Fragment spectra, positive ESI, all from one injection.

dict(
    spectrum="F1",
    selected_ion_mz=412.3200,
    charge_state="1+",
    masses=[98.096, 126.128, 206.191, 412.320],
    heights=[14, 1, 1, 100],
    ion=["C6H12N+", "C8H16N+", "C14H24N+", "C27H42NO2+ precursor"]
)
The ion is C27H42NO2+. Confidence 1.00. RT = 335 s

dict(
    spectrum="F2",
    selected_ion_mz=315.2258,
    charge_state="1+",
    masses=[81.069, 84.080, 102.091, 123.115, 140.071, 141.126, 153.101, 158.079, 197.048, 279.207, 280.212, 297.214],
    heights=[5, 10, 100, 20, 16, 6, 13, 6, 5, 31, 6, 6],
    ion=["C6H9+", "C5H10N+", "C5H12NO+", "C9H15+", "C7H10NO2+", "C9H17O+", "C8H13N2O+", "", "", "", "", ""]
)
Ion C16H31N2O4+, likely [M+H]+ of C16H30N2O4; structure open. Class: Carboxylic acids and derivatives. Confidence 0.97. RT = 369 s

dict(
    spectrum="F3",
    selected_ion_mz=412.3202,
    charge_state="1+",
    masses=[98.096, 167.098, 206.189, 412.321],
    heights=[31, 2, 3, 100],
    ion=["C6H12N+", "", "C14H24N+", "C27H42NO2+ precursor"]
)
The ion is C27H42NO2+. Confidence 1.00. RT = 336 s

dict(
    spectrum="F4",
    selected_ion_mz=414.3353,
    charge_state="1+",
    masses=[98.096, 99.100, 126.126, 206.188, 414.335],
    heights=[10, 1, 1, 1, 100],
    ion=["C6H12N+", "", "", "", "C27H44NO2+ precursor"]
)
The ion is C27H44NO2+. Confidence 0.94. RT = 331 s.
Ranked candidates for C27H43NO2 [M+H]+: Veralkamine, CC1CCC(C(C)C2(C)C3=CCC4C(CC=C5CC(O)CCC54C)C3CC2O)NC1, p=43%; Ziebeimine, CC1CCC2C(C)C3=C(CN2C1)C1CC2C(CC(O)C4CC(O)CCC42C)C1CC3, p=20%; CC1CCC2C(C)C3C(CC4C5CC=C6CC(O)CCC6(C)C5CCC43C)ON2C1, p=3%; not listed, p=34%

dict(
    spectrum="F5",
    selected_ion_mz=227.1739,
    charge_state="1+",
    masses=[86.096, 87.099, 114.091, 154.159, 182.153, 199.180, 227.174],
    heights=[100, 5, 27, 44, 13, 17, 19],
    ion=["C5H12N+", "", "C6H12NO+", "C10H20N+ (C2H3NO2 lost)", "C11H20NO+ (CH3NO lost)", "C11H23N2O+ (CO lost)", "C12H23N2O2+ precursor"]
)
The ion is C12H23N2O2+. Class: Carboxylic acids and derivatives. Confidence 1.00. RT = 354 s

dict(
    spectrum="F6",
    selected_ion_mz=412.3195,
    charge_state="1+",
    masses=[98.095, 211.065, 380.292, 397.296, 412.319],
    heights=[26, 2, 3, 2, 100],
    ion=["C6H12N+", "", "C26H38NO+ (CH4O lost)", "", "C27H42NO2+ precursor"]
)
The ion is C27H42NO2+. Confidence 0.99. RT = 340 s

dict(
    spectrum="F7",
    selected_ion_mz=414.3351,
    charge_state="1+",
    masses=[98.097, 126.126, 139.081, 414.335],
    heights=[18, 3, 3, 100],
    ion=["C6H12N+", "", "", "C27H44NO2+ precursor"]
)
The ion is C27H44NO2+. Confidence 0.92. RT = 365 s.
Ranked candidates for C27H43NO2 [M+H]+: Veralkamine, CC1CCC(C(C)C2(C)C3=CCC4C(CC=C5CC(O)CCC54C)C3CC2O)NC1, p=43%; Petiline, CC1CCC(C(C)C2CCC3C4CC(=O)C5CC(O)CCC5(C)C4CCC23C)=NC1, p=14%; CC1CCC2C(C)C3C(CC4C5CC=C6CC(O)CCC6(C)C5CCC43C)ON2C1, p=3%; not listed, p=40%

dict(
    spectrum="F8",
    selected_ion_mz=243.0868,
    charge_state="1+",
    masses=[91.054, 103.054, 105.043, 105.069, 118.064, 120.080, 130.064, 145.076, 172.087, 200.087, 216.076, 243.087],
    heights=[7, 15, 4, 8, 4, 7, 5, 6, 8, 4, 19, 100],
    ion=["C7H7+", "C8H7+", "", "", "C8H8N+", "", "C9H8N+", "C9H9N2+ (C3H2N2O2 lost)", "C10H10N3+ (C2HNO2 lost)", "", "C11H10N3O2+ (HCN lost)", "C12H11N4O2+ precursor"]
)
[M+H]+ of C12H10N4O2. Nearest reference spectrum lumichrome, [nH]1c(=O)[nH]c(=O)c2nc3cc(C)c(C)cc3nc12; the fit is partial, so an isomer is as likely. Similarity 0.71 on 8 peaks. RT = 322 s

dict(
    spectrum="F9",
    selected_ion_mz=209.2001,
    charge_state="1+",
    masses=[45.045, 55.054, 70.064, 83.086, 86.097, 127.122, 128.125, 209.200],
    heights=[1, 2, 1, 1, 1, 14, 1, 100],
    ion=["", "C4H7+", "C4H8N+", "C6H11+", "", "C7H15N2+ (C6H10 lost)", "", "C13H25N2+ precursor"]
)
Ion C13H25N2+, likely [M+H]+ of C13H24N2; structure open. Confidence 0.83. RT = 362 s

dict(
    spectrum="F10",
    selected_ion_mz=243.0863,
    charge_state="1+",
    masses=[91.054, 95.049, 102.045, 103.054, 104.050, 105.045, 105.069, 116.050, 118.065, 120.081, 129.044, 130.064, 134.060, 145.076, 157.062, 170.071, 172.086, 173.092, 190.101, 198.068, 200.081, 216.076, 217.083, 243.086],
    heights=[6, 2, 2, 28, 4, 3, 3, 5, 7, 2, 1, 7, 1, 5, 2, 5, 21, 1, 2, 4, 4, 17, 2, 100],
    ion=["C7H7+", "C6H7O+", "", "C8H7+", "", "", "", "", "C8H8N+", "", "", "C9H8N+", "", "C9H9N2+ (C3H2N2O2 lost)", "", "C10H8N3+ (C2H3NO2 lost)", "C10H10N3+ (C2HNO2 lost)", "", "", "", "C11H10N3O+ (HNCO lost)", "C11H10N3O2+ (HCN lost)", "", "C12H11N4O2+ precursor"]
)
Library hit: lumichrome; C12H10N4O2; [M+H]+; Cc1cc2nc3[nH]c(=O)[nH]c(=O)c3nc2cc1C. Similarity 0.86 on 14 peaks. RT = 321 s

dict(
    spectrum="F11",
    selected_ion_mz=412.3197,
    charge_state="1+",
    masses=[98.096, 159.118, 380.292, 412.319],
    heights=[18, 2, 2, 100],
    ion=["C6H12N+", "", "C26H38NO+ (CH4O lost)", "C27H42NO2+ precursor"]
)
The ion is C27H42NO2+. Confidence 0.97. RT = 339 s

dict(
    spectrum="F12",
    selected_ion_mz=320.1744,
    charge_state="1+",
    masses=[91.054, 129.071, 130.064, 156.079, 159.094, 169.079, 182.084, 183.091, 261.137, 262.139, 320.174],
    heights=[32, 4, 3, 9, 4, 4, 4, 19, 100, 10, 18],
    ion=["C7H7+", "", "", "C11H10N+", "", "", "", "C12H11N2+", "C18H17N2+ (C2H5NO lost)", "", "C20H22N3O+ precursor"]
)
Ion C20H22N3O+, likely [M+H]+ of C20H21N3O; structure open. Confidence 0.98. RT = 351 s.
Ranked candidates for C20H21N3O [M+H]+: CC(=O)NC(Cc1ccccc1)c1ncc(Cc2ccccc2)[nH]1 (in silico), p=17%; not listed, p=83%

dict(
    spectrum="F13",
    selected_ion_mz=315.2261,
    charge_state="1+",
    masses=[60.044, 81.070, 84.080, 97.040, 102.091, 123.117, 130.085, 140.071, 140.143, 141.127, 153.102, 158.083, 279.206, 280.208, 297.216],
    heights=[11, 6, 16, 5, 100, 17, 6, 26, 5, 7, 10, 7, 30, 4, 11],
    ion=["C2H6NO+", "C6H9+", "C5H10N+", "C4H5N2O+", "C5H12NO+", "C9H15+", "", "", "C9H18N+", "C9H17O+", "C8H13N2O+", "", "C16H27N2O2+ (2 H2O lost)", "", "C16H29N2O3+ (H2O lost)"]
)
Ion C16H31N2O4+, likely [M+H]+ of C16H30N2O4; structure open. Class: Carboxylic acids and derivatives. Confidence 0.98. RT = 369 s

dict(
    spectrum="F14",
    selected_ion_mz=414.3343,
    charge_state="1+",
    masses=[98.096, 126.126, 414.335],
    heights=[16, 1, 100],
    ion=["C6H12N+", "C8H16N+", "C27H44NO2+ precursor"]
)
Ion C27H44NO2+, likely [M+H]+ of C27H43NO2; structure open. Class: Steroids and steroid derivatives. Confidence 0.98. RT = 355 s.
Ranked candidates for C27H43NO2 [M+H]+: Rubijervine, CC1CCC2C(C)C3C(CC4C5CC=C6CC(O)CCC6(C)C5CC(O)C43C)N2C1, p=29%; Ziebeimine, CC1CCC2C(C)C3=C(CN2C1)C1CC2C(CC(O)C4CC(O)CCC42C)C1CC3, p=16%; Veralkamine, CC1CCC(C(C)C2(C)C3=CCC4C(CC=C5CC(O)CCC54C)C3CC2O)NC1, p=13%; Isorubijervine, CC1CCC2C(C)C3C(CC4C5CC=C6CC(O)CCC6(C)C5CCC43CO)N2C1, p=6%; CC1CCC(C(C)C2CC(=O)C3=C4CCC5CC(O)CCC5(C)C4CCC32C)NC1, p=4%; not listed, p=32%

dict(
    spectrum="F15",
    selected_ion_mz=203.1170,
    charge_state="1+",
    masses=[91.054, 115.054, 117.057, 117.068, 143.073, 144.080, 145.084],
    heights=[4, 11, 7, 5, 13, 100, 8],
    ion=["C7H7+", "C9H7+ (C3H8N2O lost)", "", "", "C10H9N+•", "C10H10N+ (C2H5NO lost)", ""]
)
Level 2: N-Acetyltryptamine | C12H14N2O | [M+H]+ | C(CNC(C)=O)c1c[nH]c2ccccc12. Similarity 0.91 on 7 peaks. RT = 330 s

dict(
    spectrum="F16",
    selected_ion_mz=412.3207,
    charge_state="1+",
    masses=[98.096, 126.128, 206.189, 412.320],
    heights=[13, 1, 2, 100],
    ion=["C6H12N+", "C8H16N+", "C14H24N+", "C27H42NO2+ precursor"]
)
The ion is C27H42NO2+. Confidence 1.00. RT = 332 s

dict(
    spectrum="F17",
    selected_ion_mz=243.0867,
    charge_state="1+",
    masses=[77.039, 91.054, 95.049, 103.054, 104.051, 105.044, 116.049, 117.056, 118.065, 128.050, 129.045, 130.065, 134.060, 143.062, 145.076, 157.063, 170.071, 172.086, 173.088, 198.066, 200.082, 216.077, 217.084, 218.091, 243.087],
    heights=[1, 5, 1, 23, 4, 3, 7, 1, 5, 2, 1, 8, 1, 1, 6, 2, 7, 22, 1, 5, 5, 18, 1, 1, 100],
    ion=["", "C7H7+", "C6H7O+", "C8H7+", "", "", "C8H6N+", "", "C8H8N+", "", "", "C9H8N+", "", "", "C9H9N2+ (C3H2N2O2 lost)", "", "C10H8N3+ (C2H3NO2 lost)", "C10H10N3+ (C2HNO2 lost)", "", "C11H8N3O+ (CH3NO lost)", "C11H10N3O+ (HNCO lost)", "C11H10N3O2+ (HCN lost)", "", "", "C12H11N4O2+ precursor"]
)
C12H10N4O2, seen as [M+H]+. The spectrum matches lumichrome, Cc1cc2nc3[nH]c(=O)[nH]c(=O)c3nc2cc1C (MSI level 2). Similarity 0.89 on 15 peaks. RT = 320 s

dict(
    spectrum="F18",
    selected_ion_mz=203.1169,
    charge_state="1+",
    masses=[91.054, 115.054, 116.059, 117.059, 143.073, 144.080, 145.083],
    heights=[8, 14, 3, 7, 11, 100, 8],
    ion=["C7H7+", "C9H7+ (C3H8N2O lost)", "", "", "C10H9N+•", "C10H10N+ (C2H5NO lost)", ""]
)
[M+H]+, C12H14N2O, CC(=O)NCCc1c[nH]c2ccccc12, N-Acetyltryptamine [level 2]. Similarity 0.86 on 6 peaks. RT = 328 s

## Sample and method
Sample origin: Streptomyces sp. BRA-346
Acquired on: ESI-qQTOF Impact II
Study design: Streptomyces sp. BRA-346 was grown in A1 medium with chemical elicitors (ampicillin, sodium butyrate, procaine) or without, to test effects on secondary metabolism, especially epoxyketone peptides. Ethyl acetate extracts were profiled by UPLC-MS/MS with blank medium and DMSO controls.
Treatment: no elicitor
Method: positive mode UPLC-MS/MS
Extract: ethyl acetate crude extract
Dataset: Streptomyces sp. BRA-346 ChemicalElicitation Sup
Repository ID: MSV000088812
